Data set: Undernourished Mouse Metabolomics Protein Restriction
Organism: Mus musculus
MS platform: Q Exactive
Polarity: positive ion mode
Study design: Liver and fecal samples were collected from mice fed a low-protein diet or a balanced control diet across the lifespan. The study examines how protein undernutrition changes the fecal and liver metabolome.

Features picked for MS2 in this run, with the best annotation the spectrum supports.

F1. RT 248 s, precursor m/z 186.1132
55.0545 : 10 (C4H7+)
55.9347 : 21
67.0543 : 9 (C5H7+)
67.9706 : 6
69.0698 : 7 (C5H9+)
70.0286 : 9 (C3H4NO+)
70.0652 : 6 (C4H8N+)
72.0442 : 7 (C3H6NO+)
80.0496 : 22 (C5H6N+)
81.0699 : 38 (C6H9+)
84.0444 : 22 (C4H6NO+)
84.0807 : 19 (C5H10N+)
86.0597 : 8 (C4H8NO+)
86.0963 : 12 (C5H12N+)
95.0858 : 13 (C7H11+)
98.0601 : 7 (C5H8NO+)
109.0650 : 21 (C7H9O+)
118.1127 : 6
118.9422 : 6
122.0965 : 24 (C8H12N+)
123.0806 : 13 (C8H11O+)
123.1169 : 44
126.0554 : 9 (C6H8NO2+)
128.9507 : 9
140.1072 : 100 (C8H14NO+)
140.1435 : 58
181.9512 : 10
186.1126 : 64 (C9H16NO3+ precursor)
Result: The ion is C9H16NO3+.
Structure candidates for C9H15NO3 [M+H]+, most likely first: 2-Hepteneoylglycine, CCCCC=CC(=O)C(N)C(=O)O 0.06; 3-(2-methylpropyl)-5-oxopyrrolidine-2-carboxylic acid, CC(C)CC1CC(=O)NC1C(=O)O 0.04; something else 0.90

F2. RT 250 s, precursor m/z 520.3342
70.0652 : 4
87.0442 : 8 (C4H7O2+)
89.0597 : 100 (C4H9O2+)
133.0859 : 61 (C6H13O3+)
177.1122 : 26 (C8H17O4+)
221.1385 : 5 (C10H21O5+)
503.3055 : 28 (C22H47O12+)
Result: Neutral formula C22H46O12 ([M+NH4]+); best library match undecaethylene glycol, SMILES OCCOCCOCCOCCOCCOCCOCCOCCOCCOCCOCCO.

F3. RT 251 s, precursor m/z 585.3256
70.0652 : 100 (C4H8N+)
72.0808 : 5 (C4H10N+)
84.0808 : 5 (C5H10N+)
86.0964 : 18 (C5H12N+)
127.0868 : 11 (C6H11N2O+)
129.1022 : 6 (C6H13N2O+)
132.1019 : 5 (C6H14NO2+)
155.0816 : 31 (C7H11N2O2+)
198.1238 : 4 (C9H16N3O2+)
201.1231 : 9 (C9H17N2O3+)
226.1183 : 16 (C10H16N3O3+)
357.2126 : 53
Result: C26H45N6O9+; most likely C26H44N6O9 as [M+H]+. No structure assigned.

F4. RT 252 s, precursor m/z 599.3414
70.0652 : 100 (C4H8N+)
84.0808 : 6 (C5H10N+)
86.0964 : 34 (C5H12N+)
141.1022 : 32 (C7H13N2O+)
157.1340 : 4 (C8H17N2O+)
169.0971 : 40 (C8H13N2O2+)
201.1230 : 12 (C9H17N2O3+)
203.1391 : 5 (C9H19N2O3+)
229.1183 : 5 (C10H17N2O4+)
282.1812 : 10 (C14H24N3O3+)
326.1722 : 7 (C15H24N3O5+)
371.2288 : 35
397.2074 : 19 (C18H29N4O6+)
510.2937 : 10 (C24H40N5O7+)
Result: C27H47N6O9+; most likely C27H46N6O9 as [M+H]+. No structure assigned.

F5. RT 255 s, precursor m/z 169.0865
55.0239 : 5
67.0544 : 6 (C5H7+)
69.0334 : 5 (C4H5O+)
70.0651 : 8
79.0542 : 10 (C6H7+)
81.0699 : 53 (C6H9+)
95.0856 : 9 (C7H11+)
109.0649 : 100 (C7H9O+)
111.0439 : 23 (C6H7O2+)
123.0805 : 45 (C8H11O+)
127.0752 : 12 (C7H11O2+)
137.8773 : 6
141.1390 : 9
149.1338 : 7
169.0875 : 7 (C9H13O3+ precursor)
Result: C9H13O3+; most likely C9H12O3 as [M+H]+. No structure assigned.
Structure candidates for C9H12O3 [M+H]+, most likely first: 3-methyl-2-(3-oxobutyl)-2H-furan-5-one, CC(=O)CCC1OC(=O)C=C1C 0.40; 3,5-dimethyl-5-(2-oxopropyl)furan-2-one, CC(=O)CC1(C)C=C(C)C(=O)O1 0.10; CC(=O)CCC1=C(C)COC1=O (in silico) 0.05; something else 0.45

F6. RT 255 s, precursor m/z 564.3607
70.0651 : 4
87.0440 : 11 (C4H7O2+)
89.0597 : 100 (C4H9O2+)
133.0860 : 58 (C6H13O3+)
177.1122 : 26 (C8H17O4+)
221.1382 : 5 (C10H21O5+)
547.3329 : 18 (C24H51O13+)
Result: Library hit: dodecaethylene glycol; C24H50O13; [M+NH4]+; OCCOCCOCCOCCOCCOCCOCCOCCOCCOCCOCCOCCO.

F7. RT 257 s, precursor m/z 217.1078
55.0545 : 38 (C4H7+)
56.9938 : 5
59.0494 : 7 (C3H7O+)
72.0809 : 7
83.0492 : 61 (C5H7O+)
89.0597 : 21 (C4H9O2+)
98.1063 : 5
101.0596 : 25 (C5H9O2+)
111.0440 : 95 (C6H7O2+)
113.0592 : 6 (C6H9O2+)
127.0753 : 8 (C7H11O2+)
127.8973 : 6
129.0547 : 13 (C6H9O3+)
155.0702 : 99 (C8H11O3+)
173.0808 : 100 (C8H13O4+)
199.0964 : 14 (C10H15O4+)
217.1069 : 95 (C10H17O5+ precursor)
Result: The ion is C10H17O5+.

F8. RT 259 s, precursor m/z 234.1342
55.0546 : 9 (C4H7+)
83.0491 : 16 (C5H7O+)
89.0598 : 8 (C4H9O2+)
101.0597 : 9 (C5H9O2+)
111.0442 : 36 (C6H7O2+)
155.0703 : 35 (C8H11O3+)
173.0809 : 44 (C8H13O4+)
199.0950 : 6
217.1070 : 100 (C10H17O5+)
Result: The ion is C10H20NO5+.

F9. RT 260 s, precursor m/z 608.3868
70.0652 : 6
84.0807 : 6
86.0964 : 5
87.0441 : 11 (C4H7O2+)
89.0597 : 100 (C4H9O2+)
133.0860 : 64 (C6H13O3+)
177.1124 : 27 (C8H17O4+)
221.1389 : 7 (C10H21O5+)
591.3596 : 15 (C26H55O14+)
Result: The ion is C26H58NO14+.

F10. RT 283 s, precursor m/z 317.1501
106.0653 : 22 (C7H8N+)
117.9560 : 7
132.0808 : 10 (C9H10N+)
134.0601 : 19 (C8H8NO+)
136.0759 : 18 (C8H10NO+)
148.0757 : 100 (C9H10NO+)
149.0837 : 8
166.0864 : 79 (C9H12NO2+)
174.0931 : 12
176.0705 : 9 (C10H10NO2+)
194.0812 : 66 (C10H12NO3+)
229.1333 : 68 (C14H17N2O+)
257.1288 : 37 (C15H17N2O2+)
271.1438 : 42 (C16H19N2O2+)
289.1535 : 38
299.1386 : 39 (C17H19N2O3+)
317.1485 : 22 (C17H21N2O4+ precursor)
Result: The ion is C17H21N2O4+.

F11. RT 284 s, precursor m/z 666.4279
59.0494 : 100 (C3H7O+)
70.0654 : 4
72.0808 : 6
84.0443 : 5
84.0809 : 9
86.0964 : 12
87.0440 : 9 (C4H7O2+)
89.0597 : 71 (C4H9O2+)
103.0754 : 70 (C5H11O2+)
117.0907 : 5 (C6H13O2+)
129.1024 : 6
133.0860 : 37 (C6H13O3+)
147.1017 : 30 (C7H15O3+)
177.1121 : 16 (C8H17O4+)
593.0682 : 4
612.7949 : 4
628.4487 : 4
649.3931 : 4
666.4282 : 6 (C29H64NO15+ precursor)
Result: C29H64NO15+; most likely C29H60O15 as [M+NH4]+. No structure assigned.
Structure candidates for C29H60O15 [M+NH4]+, most likely first: COCCOCCOCCOCCOCCOCCOCCOCCOCCOCCOCCOCCOCCOCCO 0.49; something else 0.51

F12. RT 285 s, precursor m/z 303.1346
120.0810 : 9 (C8H10N+)
121.0887 : 4
122.0601 : 5 (C7H8NO+)
124.0757 : 34 (C7H10NO+)
138.0913 : 6 (C8H12NO+)
157.0603 : 4 (C6H9N2O3+)
180.1018 : 66 (C10H14NO2+)
212.1064 : 4 (C14H14NO+)
229.1333 : 31 (C14H17N2O+)
257.1282 : 100 (C15H17N2O2+)
259.1435 : 5 (C15H19N2O2+)
285.1230 : 14 (C16H17N2O3+)
303.1336 : 45 (C16H19N2O4+ precursor)
Result: The ion is C16H19N2O4+.
